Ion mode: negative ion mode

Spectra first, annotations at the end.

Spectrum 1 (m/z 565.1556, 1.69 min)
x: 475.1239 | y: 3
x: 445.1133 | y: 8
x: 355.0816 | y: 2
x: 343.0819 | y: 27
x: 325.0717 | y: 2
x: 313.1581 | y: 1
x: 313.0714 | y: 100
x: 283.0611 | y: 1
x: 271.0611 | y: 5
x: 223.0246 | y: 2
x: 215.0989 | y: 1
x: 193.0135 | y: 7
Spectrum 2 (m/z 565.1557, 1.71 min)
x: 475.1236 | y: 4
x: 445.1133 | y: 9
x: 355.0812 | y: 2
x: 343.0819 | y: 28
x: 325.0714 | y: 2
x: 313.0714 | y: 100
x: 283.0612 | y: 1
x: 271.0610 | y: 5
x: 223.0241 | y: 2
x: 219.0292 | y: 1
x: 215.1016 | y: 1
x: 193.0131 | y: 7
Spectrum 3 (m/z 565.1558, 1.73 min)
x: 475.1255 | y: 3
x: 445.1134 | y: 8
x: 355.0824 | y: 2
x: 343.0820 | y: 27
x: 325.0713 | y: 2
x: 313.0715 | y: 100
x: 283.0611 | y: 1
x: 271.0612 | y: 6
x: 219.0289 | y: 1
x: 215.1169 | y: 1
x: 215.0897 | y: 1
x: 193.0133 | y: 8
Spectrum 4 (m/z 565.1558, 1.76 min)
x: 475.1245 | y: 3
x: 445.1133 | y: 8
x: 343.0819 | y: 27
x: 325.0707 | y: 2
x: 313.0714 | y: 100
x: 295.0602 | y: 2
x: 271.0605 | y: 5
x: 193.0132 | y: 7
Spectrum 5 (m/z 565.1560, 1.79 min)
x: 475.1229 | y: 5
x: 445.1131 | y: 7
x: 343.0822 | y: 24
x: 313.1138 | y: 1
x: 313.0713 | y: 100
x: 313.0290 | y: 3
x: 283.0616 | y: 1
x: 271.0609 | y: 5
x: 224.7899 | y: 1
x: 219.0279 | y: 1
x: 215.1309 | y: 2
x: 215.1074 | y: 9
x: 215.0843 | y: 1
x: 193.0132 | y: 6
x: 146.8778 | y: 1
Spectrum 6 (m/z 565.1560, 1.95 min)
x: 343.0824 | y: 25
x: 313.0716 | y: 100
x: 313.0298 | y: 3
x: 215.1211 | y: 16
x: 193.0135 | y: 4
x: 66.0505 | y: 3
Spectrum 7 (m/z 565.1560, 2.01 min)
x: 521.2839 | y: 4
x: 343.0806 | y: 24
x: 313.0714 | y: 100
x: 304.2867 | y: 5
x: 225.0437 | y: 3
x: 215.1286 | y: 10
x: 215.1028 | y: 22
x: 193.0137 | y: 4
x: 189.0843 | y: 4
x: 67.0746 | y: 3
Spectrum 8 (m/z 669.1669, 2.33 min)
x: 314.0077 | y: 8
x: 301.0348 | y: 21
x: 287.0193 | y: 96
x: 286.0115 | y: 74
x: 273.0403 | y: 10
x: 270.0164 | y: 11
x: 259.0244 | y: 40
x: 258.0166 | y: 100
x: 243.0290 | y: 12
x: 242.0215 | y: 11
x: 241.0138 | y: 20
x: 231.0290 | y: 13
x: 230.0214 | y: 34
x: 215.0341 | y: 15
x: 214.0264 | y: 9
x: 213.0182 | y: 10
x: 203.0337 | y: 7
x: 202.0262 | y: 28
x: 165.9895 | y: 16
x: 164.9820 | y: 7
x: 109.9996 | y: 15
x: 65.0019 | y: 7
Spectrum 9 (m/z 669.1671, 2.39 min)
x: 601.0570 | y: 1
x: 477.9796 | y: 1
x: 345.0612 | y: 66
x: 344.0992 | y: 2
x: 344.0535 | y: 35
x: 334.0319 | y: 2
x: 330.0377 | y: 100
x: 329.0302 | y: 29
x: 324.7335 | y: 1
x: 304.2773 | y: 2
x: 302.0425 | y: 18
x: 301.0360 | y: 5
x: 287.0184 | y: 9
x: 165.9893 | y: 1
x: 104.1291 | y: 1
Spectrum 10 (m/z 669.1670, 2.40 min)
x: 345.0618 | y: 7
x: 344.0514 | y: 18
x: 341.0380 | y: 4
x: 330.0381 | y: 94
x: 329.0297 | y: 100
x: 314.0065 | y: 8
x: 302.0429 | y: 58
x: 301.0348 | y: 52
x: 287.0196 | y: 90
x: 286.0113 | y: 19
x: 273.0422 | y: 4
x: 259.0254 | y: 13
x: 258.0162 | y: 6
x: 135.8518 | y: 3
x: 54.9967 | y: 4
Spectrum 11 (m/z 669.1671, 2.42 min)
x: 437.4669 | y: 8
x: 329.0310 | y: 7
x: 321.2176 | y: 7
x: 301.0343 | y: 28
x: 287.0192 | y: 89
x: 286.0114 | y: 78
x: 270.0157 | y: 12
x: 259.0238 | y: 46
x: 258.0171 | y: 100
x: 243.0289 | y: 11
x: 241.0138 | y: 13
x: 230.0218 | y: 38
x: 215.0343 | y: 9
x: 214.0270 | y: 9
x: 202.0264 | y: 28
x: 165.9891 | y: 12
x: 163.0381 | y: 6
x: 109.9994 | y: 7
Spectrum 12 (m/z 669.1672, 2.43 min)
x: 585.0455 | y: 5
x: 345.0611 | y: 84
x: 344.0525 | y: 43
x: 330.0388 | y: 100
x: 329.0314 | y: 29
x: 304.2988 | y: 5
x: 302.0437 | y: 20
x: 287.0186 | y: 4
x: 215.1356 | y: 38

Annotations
1 (565.1556): Ion C26H29O14-, likely [M-H]- of C26H30O14; structure open. Likely class: Flavonoids. Estimated probability 1.00.
Peak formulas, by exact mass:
  193.0135 C9H5O5-
  271.0611 C15H11O5-
  313.0714 C17H13O6-
  343.0819 C18H15O7-
  445.1133 C22H21O10- loss of C4H8O4
2 (565.1557): Ion C26H29O14-, likely [M-H]- of C26H30O14; structure open. Likely class: Flavonoids. Estimated probability 1.00.
Peak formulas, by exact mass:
  271.0610 C15H11O5-
  313.0714 C17H13O6-
  343.0819 C18H15O7-
  445.1133 C22H21O10- loss of C4H8O4
3 (565.1558): Ion C26H29O14-, likely [M-H]- of C26H30O14; structure open. Likely class: Flavonoids. Estimated probability 1.00.
Peak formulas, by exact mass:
  193.0133 C9H5O5-
  271.0612 C15H11O5-
  313.0715 C17H13O6-
  343.0820 C18H15O7-
  445.1134 C22H21O10- loss of C4H8O4
4 (565.1558): Ion C26H29O14-, likely [M-H]- of C26H30O14; structure open. Likely class: Flavonoids.
Peak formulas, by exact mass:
  271.0605 C15H11O5-
  313.0714 C17H13O6-
  343.0819 C18H15O7-
  445.1133 C22H21O10- loss of C4H8O4
5 (565.1560): Ion C26H29O14-, likely [M-H]- of C26H30O14; structure open. Likely class: Flavonoids. Estimated probability 0.99.
Peak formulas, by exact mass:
  215.1074 C14H15O2-
  271.0609 C15H11O5-
  313.0713 C17H13O6-
  343.0822 C18H15O7-
  445.1131 C22H21O10- loss of C4H8O4
6 (565.1560): Ion C26H29O14-, likely [M-H]- of C26H30O14; structure open. Likely class: Flavonoids. Estimated probability 0.98.
Peak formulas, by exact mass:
  193.0135 C9H5O5-
  313.0716 C17H13O6-
  343.0824 C18H15O7-
7 (565.1560): Ion C26H29O14-, likely [M-H]- of C26H30O14; structure open. Likely class: Flavonoids. Estimated probability 0.96.
Peak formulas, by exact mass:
  193.0137 C9H5O5-
  215.1286 C11H19O4-
  313.0714 C17H13O6-
8 (669.1669): Ion C29H33O18-, likely [M-H]- of C29H34O18; structure open. Likely class: Flavonoids.
Peak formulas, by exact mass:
  202.0262 C11H6O4-•
  215.0341 C12H7O4-
  231.0290 C12H7O5-
  243.0290 C13H7O5-
  259.0244 C13H7O6-
  273.0403 C14H9O6-
  301.0348 C15H9O7-
9 (669.1671): Ion C29H33O18-, likely [M-H]- of C29H34O18; structure open. Likely class: Flavonoids. Estimated probability 0.98.
Peak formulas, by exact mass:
  301.0360 C15H9O7-
  302.0425 C15H10O7-•
  329.0302 C16H9O8-
  330.0377 C16H10O8-•
  344.0535 C17H12O8-•
  345.0612 C17H13O8-
Chance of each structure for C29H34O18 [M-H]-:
  COc1cc(-c2oc3cc(O)c(OC)c(O)c3c(=O)c2OC2OC(COC3OC(CO)C(O)C(O)C3O)C(O)C(O)C2O)ccc1O (0.11)
  none of these (0.89)
10 (669.1670): COc1cc(-c2oc3cc(O)c(OC)c(O)c3c(=O)c2OC2OC(COC3OC(CO)C(O)C(O)C3O)C(O)C(O)C2O)ccc1O or a close isomer (C29H34O18, [M-H]-). Likely class: Flavonoids. Estimated probability 0.92.
Peak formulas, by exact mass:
  259.0254 C13H7O6-
  301.0348 C15H9O7-
  302.0429 C15H10O7-•
  329.0297 C16H9O8-
  330.0381 C16H10O8-•
  345.0618 C17H13O8-
11 (669.1671): Ion C29H33O18-, likely [M-H]- of C29H34O18; structure open. Likely class: Flavonoids. Estimated probability 0.99.
Peak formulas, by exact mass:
  202.0264 C11H6O4-•
  215.0343 C12H7O4-
  243.0289 C13H7O5-
  329.0310 C16H9O8-
12 (669.1672): Ion C29H33O18-, likely [M-H]- of C29H34O18; structure open. Likely class: Flavonoids. Estimated probability 0.97.
Peak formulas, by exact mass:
  302.0437 C15H10O7-•
  330.0388 C16H10O8-•
  345.0611 C17H13O8-
Chance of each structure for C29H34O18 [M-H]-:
  COc1cc(-c2oc3cc(O)c(OC)c(O)c3c(=O)c2OC2OC(COC3OC(CO)C(O)C(O)C3O)C(O)C(O)C2O)ccc1O (0.11)
  none of these (0.89)
